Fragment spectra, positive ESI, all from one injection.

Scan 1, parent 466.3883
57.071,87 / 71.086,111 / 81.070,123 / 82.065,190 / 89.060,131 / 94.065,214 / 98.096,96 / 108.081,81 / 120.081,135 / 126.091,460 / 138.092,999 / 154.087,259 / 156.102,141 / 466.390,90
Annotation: Formula only (level 4): ion C28H52NO4+; adduct uncertain. tR 6.6 min.

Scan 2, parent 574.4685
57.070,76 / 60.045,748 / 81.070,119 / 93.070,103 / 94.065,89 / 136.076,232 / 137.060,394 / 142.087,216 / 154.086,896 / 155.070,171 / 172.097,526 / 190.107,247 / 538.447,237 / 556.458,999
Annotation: C32H64NO7+ fits the precursor and fragments; [M+H]+ of C32H63NO7. Structure not assigned. tR 6.6 min.

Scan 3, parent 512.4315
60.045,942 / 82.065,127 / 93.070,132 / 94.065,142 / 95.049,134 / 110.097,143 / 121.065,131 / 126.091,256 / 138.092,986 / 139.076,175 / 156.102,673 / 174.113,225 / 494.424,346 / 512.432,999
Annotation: Ion C30H58NO5+; neutral C30H57NO5, RDBE 3; structure open. tR 6.5 min.

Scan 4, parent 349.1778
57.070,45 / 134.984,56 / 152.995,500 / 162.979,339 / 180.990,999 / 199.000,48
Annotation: Ion formula C16H30O6P+; adduct and structure open. Another ion of the same compound would help confirm this. Estimated probability 0.90. tR 5.9 min.

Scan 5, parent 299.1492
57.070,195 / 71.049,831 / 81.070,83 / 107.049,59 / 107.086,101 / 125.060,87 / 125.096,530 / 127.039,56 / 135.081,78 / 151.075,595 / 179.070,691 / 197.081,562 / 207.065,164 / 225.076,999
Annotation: Likely formula C15H22O6 ([M+H]+, ion C15H23O6+). Estimated probability 0.81. tR 6.2 min.

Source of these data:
Species: Homo sapiens
MS platform: Q Exactive
Study design: Swab samples from skin, nasal cavity, saliva and stool of a single patient with a Staphylococcus aureus device infection were profiled by untargeted metabolomics during bacteriophage therapy added to antibiotics. The design follows the patient over time to see whether metabolite profiles change during therapy.
Clinical group: Staphylococcus aureus device infection
Time: day 11
Extract: ethanol-water (9:1)
Method: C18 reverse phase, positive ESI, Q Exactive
Treatment: bacteriophage therapy with antibiotics
Material: feces swab
Data set: Bacteriophage
Accession: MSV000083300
